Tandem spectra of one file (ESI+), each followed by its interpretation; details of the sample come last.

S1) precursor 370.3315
Very strong, above 70% of base peak: m/z 67.0543 [C5H7+]; 81.0697 [C6H9+]; 95.0853 [C7H11+]
Strong, 30-70%: m/z 55.0546 [C4H7+]; 57.0702 [C4H9+]; 69.0699 [C5H9+]; 83.0855 [C6H11+]; 109.1011 [C8H13+]
Medium, 10-30%: m/z 71.0854 [C5H11+]; 79.0541 [C6H7+]; 93.0698 [C7H9+]; 97.1009 [C7H13+]; 107.0854 [C8H11+]; 121.1009 [C9H13+]; 123.1167 [C9H15+]; 335.2924
Weak, below 10%: m/z 55.0181 [C3H3O+]; 317.2826 [C22H37O+]
The ion is C22H44NO3+. Energy setting: 27.5.

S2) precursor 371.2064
Very strong, above 70% of base peak: m/z 191.1428 [C13H19O+]
Strong, 30-70%: m/z 69.0335 [C4H5O+]; 85.0283 [C4H5O2+]; 173.1323 [C13H17+]; 209.1534 [C13H21O2+]; 371.2061 [precursor]
Medium, 10-30%: m/z 83.0490 [C5H7O+]; 95.0853 [C7H11+]; 107.0855 [C8H11+]; 109.0647 [C7H9O+]; 111.0803 [C7H11O+]; 121.1011 [C9H13+]; 125.0959 [C8H13O+]; 131.0852 [C10H11+]; 133.1008 [C10H13+]; 135.0802 [C9H11O+]; 149.0959 [C10H13O+]; 353.1949 [C19H29O6+]
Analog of icariside B5 (CC1=CC(=O)CC(C)(C)C1(O)CCC(C)OC1OC(CO)C(O)C(O)C1O); mass difference -18.0106, -H2O. That gives C19H31O7+. Most simply water lost: an anhydro form, or an in-source dehydration ion of the same compound, position undetermined. The formula is firmer than the structure. Energy setting: 27.5.

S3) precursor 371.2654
Very strong, above 70% of base peak: m/z 100.1119 [C6H14N+]; 182.1538 [C11H20NO+]; 210.1487 [C12H20NO2+]
Strong, 30-70%: m/z 70.0651 [C4H8N+]; 100.0755 [C5H10NO+]; 111.0439 [C6H7O2+]; 128.0704 [C6H10NO2+]; 354.2381 [C18H32N3O4+]; 371.2639 [precursor]
Medium, 10-30%: m/z 55.0545 [C4H7+]; 82.0651 [C5H8N+]; 83.0854 [C6H11+]; 140.0706 [C7H10NO2+]; 227.1750 [C12H23N2O2+]; 244.2017 [C12H26N3O2+]; 337.2113
Weak, below 10%: m/z 84.0805 [C5H10N+]; 268.1106
Likely formula C18H34N4O4 ([M+H]+, ion C18H35N4O4+). Energy setting: 27.5.
Possible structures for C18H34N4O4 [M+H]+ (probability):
0.50 N'-[6-[(6-amino-6-oxohexanoyl)amino]hexyl]hexanediamide, NC(=O)CCCCC(=O)NCCCCCCNC(=O)CCCCC(N)=O
0.50 other

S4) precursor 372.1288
Very strong, above 70% of base peak: m/z 106.0650 [C7H8N+]
Weak, below 10%: m/z 70.0651; 79.0541; 107.0682; 119.0487; 147.0438; 148.0472
Likely formula C16H21NO9 ([M+H]+, ion C16H22NO9+). Energy setting: 27.5.
Possible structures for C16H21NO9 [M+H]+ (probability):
0.16 Nc1ccccc1COC1OC(COC(=O)CC(=O)O)C(O)C(O)C1O (in silico)
0.08 O=C(O)CC(=O)Nc1ccccc1COC1OC(CO)C(O)C(O)C1O
0.76 other

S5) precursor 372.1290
Very strong, above 70% of base peak: m/z 106.0650 [C7H8N+]
Weak, below 10%: m/z 70.0651; 79.0541; 85.0283; 107.0683; 118.0649; 119.0490; 147.0439; 148.0474
Likely formula C16H21NO9 ([M+H]+, ion C16H22NO9+). Energy setting: 27.5.
Possible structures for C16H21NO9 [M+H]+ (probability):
0.16 Nc1ccccc1COC1OC(COC(=O)CC(=O)O)C(O)C(O)C1O (in silico)
0.08 O=C(O)CC(=O)Nc1ccccc1COC1OC(CO)C(O)C(O)C1O
0.76 other

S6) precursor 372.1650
Very strong, above 70% of base peak: m/z 105.0698 [C8H9+]; 145.1011 [C11H13+]; 173.0960 [C12H13O+]
Strong, 30-70%: m/z 79.0541 [C6H7+]; 91.0540 [C7H7+]; 121.0646 [C8H9O+]; 187.1113 [C13H15O+]; 215.1064 [C14H15O2+]; 233.1169 [C14H17O3+]
Medium, 10-30%: m/z 62.0602; 93.0696 [C7H9+]; 107.0855 [C8H11+]; 131.0852 [C10H11+]; 133.0645 [C9H9O+]; 158.0724 [C11H10O+•]; 159.0802 [C11H11O+]; 159.1162 [C12H15+]; 205.1217 [C13H17O2+]
The ion is C17H26NO8+. Energy setting: 27.5.

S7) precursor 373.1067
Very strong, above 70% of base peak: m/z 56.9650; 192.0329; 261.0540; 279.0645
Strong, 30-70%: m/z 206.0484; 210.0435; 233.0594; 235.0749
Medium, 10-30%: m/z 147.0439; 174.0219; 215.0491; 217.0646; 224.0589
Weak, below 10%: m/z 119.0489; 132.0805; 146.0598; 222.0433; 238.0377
Not annotated. Energy setting: 27.5.

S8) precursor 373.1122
Very strong, above 70% of base peak: m/z 127.0388 [C6H7O3+]
Medium, 10-30%: m/z 109.0284 [C6H5O2+]
Weak, below 10%: m/z 53.0389 [C4H5+]; 67.0178; 69.0335; 81.0334 [C5H5O+]; 85.0283; 97.0282 [C5H5O2+]; 99.0439; 128.0424; 181.0497; 187.0598
Precursor ion composition C16H21O10+; no structure assigned. Energy setting: 27.5.

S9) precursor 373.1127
Very strong, above 70% of base peak: m/z 127.0388 [C6H7O3+]
Medium, 10-30%: m/z 81.0334 [C5H5O+]; 109.0283 [C6H5O2+]
Weak, below 10%: m/z 53.0388; 65.0386; 69.0335 [C4H5O+]; 70.0652; 71.0492; 85.0282 [C4H5O2+]; 91.0541; 97.0283 [C5H5O2+]; 99.0438; 119.0491; 147.0438; 175.0383; 181.0492 [C9H9O4+]; 187.0596 [C8H11O5+]; 207.0652
Level 4: C16H21O10+. Energy setting: 27.5.

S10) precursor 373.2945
Very strong, above 70% of base peak: m/z 69.0698 [C5H9+]; 71.0855 [C5H11+]; 81.0697 [C6H9+]; 95.0855 [C7H11+]
Strong, 30-70%: m/z 55.0545 [C4H7+]; 67.0544 [C5H7+]; 83.0854 [C6H11+]; 97.1009 [C7H13+]; 99.0802 [C6H11O+]; 355.2821
Medium, 10-30%: m/z 57.0701 [C4H9+]; 109.1013 [C8H13+]; 123.1167 [C9H15+]; 299.2575
Weak, below 10%: m/z 57.0338 [C3H5O+]; 79.0543 [C6H7+]; 85.0647 [C5H9O+]; 93.0696 [C7H9+]
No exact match. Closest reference: MG 18:0 ([M+H]+ 359.3156), shifted by +13.9793 (+O -H2). Ion C21H41O5+, neutral C21H40O5. Probably CH2 oxidized to a carbonyl; the site is not known. Treat the relationship as a lead only. Energy setting: 27.5.

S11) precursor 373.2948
Very strong, above 70% of base peak: m/z 57.0702 [C4H9+]; 71.0855 [C5H11+]; 81.0697 [C6H9+]; 95.0854 [C7H11+]; 355.2834 [C21H39O4+]
Strong, 30-70%: m/z 55.0545 [C4H7+]; 67.0543 [C5H7+]; 69.0699 [C5H9+]; 83.0854 [C6H11+]; 85.1010 [C6H13+]; 109.1010 [C8H13+]
Medium, 10-30%: m/z 91.0542 [C7H7+]; 93.0696 [C7H9+]; 97.1010 [C7H13+]; 107.0853 [C8H11+]; 121.1009 [C9H13+]; 123.1164 [C9H15+]; 155.1429 [C10H19O+]
Likely formula C21H40O5 ([M+H]+, ion C21H41O5+). Energy setting: 27.5.

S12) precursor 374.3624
Very strong, above 70% of base peak: m/z 374.3618 [precursor]
Strong, 30-70%: m/z 70.0651 [C4H8N+]; 88.0755 [C4H10NO+]; 312.3254 [C20H42NO+]
Medium, 10-30%: m/z 57.0701 [C4H9+]; 102.0911 [C5H12NO+]
Weak, below 10%: m/z 55.0545; 58.0652 [C3H8N+]; 71.0854 [C5H11+]; 84.0805; 85.1010; 86.0963; 132.1015; 150.1122; 157.8208; 268.2997; 313.3289; 356.3521 [C22H46NO2+]
The ion is C22H48NO3+. Energy setting: 27.5.

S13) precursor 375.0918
Very strong, above 70% of base peak: m/z 127.0387 [C6H7O3+]
Weak, below 10%: m/z 53.0388; 56.9649; 69.0335; 70.0650; 81.0334 [C5H5O+]; 85.0282 [C4H5O2+]; 87.0075; 97.0281; 109.0283; 128.0423; 151.0387; 159.0289
The ion is C15H19O11+. Energy setting: 27.5.

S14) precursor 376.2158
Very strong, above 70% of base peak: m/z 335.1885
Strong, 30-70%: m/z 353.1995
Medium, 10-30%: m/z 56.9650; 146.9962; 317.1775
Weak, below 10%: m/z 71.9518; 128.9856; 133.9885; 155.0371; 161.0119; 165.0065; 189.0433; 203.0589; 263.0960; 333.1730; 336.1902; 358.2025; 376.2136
Unknown. Energy setting: 27.5.

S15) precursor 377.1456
Very strong, above 70% of base peak: m/z 243.0872 [C12H11N4O2+]; 377.1447 [precursor]
Strong, 30-70%: m/z 172.0867 [C10H10N3+]; 216.0764 [C11H10N3O2+]
Medium, 10-30%: m/z 57.0338 [C3H5O+]; 69.0335 [C4H5O+]; 120.0806; 198.0659 [C11H8N3O+]
Weak, below 10%: m/z 61.0286 [C2H5O2+]; 70.0651; 71.0490 [C4H7O+]; 75.0439 [C3H7O2+]; 81.0333 [C5H5O+]; 99.0440 [C5H7O2+]; 114.0548; 137.0595; 200.0815 [C11H10N3O+]; 215.0230
Level 2: Riboflavin | C17H20N4O6 | [M+H]+ | Cc1cc2nc3c(=O)[nH]c(=O)nc-3n(CC(O)C(O)C(O)CO)c2cc1C. Compound class: Organoheterocyclic compounds / Pteridines and derivatives. Energy setting: 27.5.

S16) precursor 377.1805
Very strong, above 70% of base peak: m/z 69.0699 [C5H9+]
Strong, 30-70%: m/z 69.0335 [C4H5O+]; 81.0333 [C5H5O+]; 85.0283 [C4H5O2+]; 127.0388 [C6H7O3+]
Medium, 10-30%: m/z 53.0389 [C4H5+]; 55.0546 [C4H7+]; 87.0077 [C3H3O3+]; 97.0284 [C5H5O2+]; 99.0441 [C5H7O2+]; 109.0282 [C6H5O2+]; 231.0498 [C9H11O7+]
Weak, below 10%: m/z 57.0337 [C3H5O+]; 67.0542 [C5H7+]; 71.0491 [C4H7O+]; 100.1119; 111.1167 [C8H15+]; 129.1271 [C8H17O+]
The ion is C17H29O9+. Likely class: Fatty Acyls. Energy setting: 27.5.

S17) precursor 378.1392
Very strong, above 70% of base peak: m/z 140.0466 [C7H8O3+•]
Strong, 30-70%: m/z 199.0601 [C9H11O5+]
Medium, 10-30%: m/z 56.9650; 85.0283 [C4H5O2+]; 95.0490 [C6H7O+]; 123.0436 [C7H7O2+]; 147.0437 [C9H7O2+]; 155.0701 [C8H11O3+]; 197.0121; 215.0223
Weak, below 10%: m/z 55.0182 [C3H3O+]; 69.0335 [C4H5O+]; 70.0651; 97.0282 [C5H5O2+]; 105.0334 [C7H5O+]; 119.0488 [C8H7O+]; 181.0490 [C9H9O4+]; 233.0262
Likely formula C15H20O10 ([M+NH4]+, ion C15H24NO10+). Likely class: Tannins. Energy setting: 27.5.
Possible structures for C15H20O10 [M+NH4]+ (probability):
0.19 Benzoic acid + 1O, 2MeO, O-Hex, COc1cc(C(=O)OC2OC(CO)C(O)C(O)C2O)cc(OC)c1O
0.15 Glucosyringic acid, COc1cc(C(=O)O)cc(OC)c1OC1OC(CO)C(O)C(O)C1O
0.66 other

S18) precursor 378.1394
Very strong, above 70% of base peak: m/z 140.0466 [C7H8O3+•]
Strong, 30-70%: m/z 199.0598 [C9H11O5+]
Medium, 10-30%: m/z 85.0283 [C4H5O2+]; 95.0490 [C6H7O+]; 123.0438 [C7H7O2+]; 147.0439 [C9H7O2+]; 155.0700 [C8H11O3+]; 181.0491 [C9H9O4+]
Weak, below 10%: m/z 69.0335 [C4H5O+]; 97.0283 [C5H5O2+]; 105.0697 [C8H9+]; 119.0490 [C8H7O+]; 125.0227; 133.0647 [C9H9O+]; 137.0596 [C8H9O2+]; 151.0387 [C8H7O3+]; 197.0122; 215.0222
Likely formula C15H20O10 ([M+NH4]+, ion C15H24NO10+). Likely class: Tannins. Energy setting: 27.5.
Possible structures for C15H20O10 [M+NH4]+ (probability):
0.19 Benzoic acid + 1O, 2MeO, O-Hex, COc1cc(C(=O)OC2OC(CO)C(O)C(O)C2O)cc(OC)c1O
0.15 Glucosyringic acid, COc1cc(C(=O)O)cc(OC)c1OC1OC(CO)C(O)C(O)C1O
0.66 other

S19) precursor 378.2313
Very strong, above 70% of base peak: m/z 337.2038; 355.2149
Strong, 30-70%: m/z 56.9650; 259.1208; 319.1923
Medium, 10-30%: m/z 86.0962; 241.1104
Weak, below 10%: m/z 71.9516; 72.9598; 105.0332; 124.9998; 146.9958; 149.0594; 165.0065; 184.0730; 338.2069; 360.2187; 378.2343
Unassigned. Energy setting: 27.5.

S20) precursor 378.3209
Very strong, above 70% of base peak: m/z 132.1017 [C6H14NO2+]; 286.2734 [C17H36NO2+]; 378.3204 [precursor]
Medium, 10-30%: m/z 58.0654 [C3H8N+]; 72.0807 [C4H10N+]
Weak, below 10%: m/z 56.0497 [C3H6N+]; 57.0700 [C4H9+]; 69.0699; 70.0651; 71.0854 [C5H11+]; 73.0283; 86.0598; 89.0593; 100.0751; 118.0860 [C5H12NO2+]; 148.0970; 206.1393; 210.2189
The ion is C20H44NO5+. Energy setting: 27.5.
Possible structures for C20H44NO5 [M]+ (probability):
0.20 CCCCCCCCCCCC[N+](CCO)(CC(O)CO)CC(O)CO (in silico)
0.80 other

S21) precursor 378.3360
Very strong, above 70% of base peak: m/z 88.1119 [C5H14N+]
Strong, 30-70%: m/z 71.0854 [C5H11+]; 378.3359 [precursor]
Medium, 10-30%: m/z 69.0698 [C5H9+]; 81.0698 [C6H9+]; 95.0852 [C7H11+]; 280.2623
Weak, below 10%: m/z 55.0544 [C4H7+]; 67.0543 [C5H7+]; 79.0541 [C6H7+]; 83.0853 [C6H11+]; 91.0538 [C7H7+]; 93.0696 [C7H9+]; 95.0489 [C6H7O+]; 105.0694 [C8H9+]; 109.0646 [C7H9O+]; 165.1272 [C11H17O+]; 291.2316
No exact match. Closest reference: *NCCCCC with * = one 20:3 acyl chain ([M+H]+ 376.3574), shifted by +1.9793 (+O -CH2). Likely C24H43NO2, observed as [M+H]+. The scaffold is a hypothesis. Energy setting: 27.5.

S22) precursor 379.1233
Very strong, above 70% of base peak: m/z 81.0334 [C5H5O+]; 109.0283 [C6H5O2+]; 127.0388 [C6H7O3+]
Strong, 30-70%: m/z 53.0389 [C4H5+]; 97.0282 [C5H5O2+]
Medium, 10-30%: m/z 69.0334 [C4H5O+]; 85.0284 [C4H5O2+]; 99.0437 [C5H7O2+]; 187.0598 [C8H11O5+]
Weak, below 10%: m/z 57.0336 [C3H5O+]; 61.0285 [C2H5O2+]; 67.0178 [C4H3O+]; 71.0490 [C4H7O+]; 81.0699 [C6H9+]; 103.0387 [C4H7O3+]; 169.0489 [C8H9O4+]; 229.0704 [C10H13O6+]; 247.0796
The ion is C15H23O11+. Energy setting: 27.5.

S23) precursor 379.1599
Very strong, above 70% of base peak: m/z 85.0283 [C4H5O2+]; 127.0388 [C6H7O3+]
Strong, 30-70%: m/z 69.0336 [C4H5O+]; 73.0647 [C4H9O+]; 81.0335 [C5H5O+]; 97.0283 [C5H5O2+]; 99.0439 [C5H7O2+]; 103.0388 [C4H7O3+]; 109.0283 [C6H5O2+]
Medium, 10-30%: m/z 53.0389 [C4H5+]; 55.0546 [C4H7+]; 71.0492 [C4H7O+]; 101.0598 [C5H9O2+]; 145.0493 [C6H9O4+]; 259.1175 [C12H19O6+]
Weak, below 10%: m/z 70.0651; 157.0859; 187.0600 [C8H11O5+]
The ion is C16H27O10+. Energy setting: 27.5.

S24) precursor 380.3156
Very strong, above 70% of base peak: m/z 72.0807 [C4H10N+]
Medium, 10-30%: m/z 55.0546 [C4H7+]; 67.0543 [C5H7+]; 118.0861 [C5H12NO2+]
Weak, below 10%: m/z 69.0698; 79.0540; 81.0698 [C6H9+]; 89.0596; 91.0541; 93.0697; 95.0854 [C7H11+]; 105.0700; 109.1012; 195.1229; 334.3102; 380.3156 [precursor]
Likely formula C23H41NO3 ([M+H]+, ion C23H42NO3+). Likely class: Carboxylic acids and derivatives. Energy setting: 27.5.

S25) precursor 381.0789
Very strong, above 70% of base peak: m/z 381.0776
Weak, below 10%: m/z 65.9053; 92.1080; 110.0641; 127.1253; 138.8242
Unassigned. Energy setting: 27.5.

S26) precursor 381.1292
Very strong, above 70% of base peak: m/z 146.0598 [C9H8NO+]
Strong, 30-70%: m/z 118.0649 [C8H8N+]; 130.0649 [C9H8N+]; 132.0805 [C9H10N+]; 144.0806 [C10H10N+]; 156.0807 [C11H10N+]; 188.0704 [C11H10NO2+]
Medium, 10-30%: m/z 97.0281; 168.0804 [C12H10N+]; 170.0595 [C11H8NO+]; 183.0911 [C12H11N2+]; 229.0972 [C13H13N2O2+]; 290.1021 [C15H16NO5+]; 363.1177; 381.1280 [precursor]
Weak, below 10%: m/z 90.0551; 129.0695 [C10H9+]; 346.0914 [C17H16NO7+]
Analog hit: 1-beta-D-Glucopyranosyl-L-tryptophan | NC(Cc1cn(C2OC(CO)C(O)C(O)C2O)c2ccccc12)C(=O)O | [M+H]+ | delta +13.9793 | +O -H2. That gives C17H20N2O8 ([M+H]+). The link is tentative. Energy setting: 27.5.

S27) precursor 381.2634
Very strong, above 70% of base peak: m/z 109.0648 [C7H9O+]; 165.1277 [C11H17O+]; 289.2152 [C19H29O2+]; 381.2633 [precursor]
Strong, 30-70%: m/z 67.0542 [C5H7+]; 79.0542 [C6H7+]; 93.0699 [C7H9+]; 95.0852 [C7H11+]; 121.0647 [C8H9O+]
Medium, 10-30%: m/z 55.0546 [C4H7+]; 81.0698 [C6H9+]; 91.0544 [C7H7+]; 95.0487 [C6H7O+]; 97.0641 [C6H9O+]; 133.1012 [C10H13+]; 163.1121 [C11H15O+]; 191.1429 [C13H19O+]; 261.2217 [C18H29O+]
The ion is C22H37O5+. Energy setting: 27.5.

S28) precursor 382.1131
Very strong, above 70% of base peak: m/z 134.0600 [C8H8NO+]
Medium, 10-30%: m/z 106.0651 [C7H8N+]; 133.0521 [C8H7NO+•]
Weak, below 10%: m/z 53.0388; 57.0337; 69.0336; 74.0599; 79.0541; 81.0334; 85.0283 [C4H5O2+]; 87.0077; 97.0283; 104.0493; 105.0184; 105.0334; 109.0285; 127.0391; 135.0632
Tentative composition C17H20NO9+. Energy setting: 27.5.

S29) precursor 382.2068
Very strong, above 70% of base peak: m/z 121.1009 [C9H13+]; 185.1169 [C10H17O3+]
Strong, 30-70%: m/z 71.0490 [C4H7O+]; 81.0698 [C6H9+]; 139.1115 [C9H15O+]; 157.1220 [C9H17O2+]
Medium, 10-30%: m/z 79.0542 [C6H7+]; 85.0283 [C4H5O2+]; 93.0698 [C7H9+]; 95.0853 [C7H11+]; 107.0852 [C8H11+]; 123.1166 [C9H15+]; 125.0592 [C7H9O2+]; 137.0596 [C8H9O2+]; 147.0438 [C9H7O2+]; 162.0673 [C10H10O2+•]; 167.1063 [C10H15O2+]; 203.1272 [C10H19O4+]
The ion is C16H32NO9+. Energy setting: 27.5.

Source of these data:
Species named by the depositors: Glycine max
Acquired on: Q Exactive
Dataset: Reference metabolome of Glycine max, several tissues, redundant spectra removed
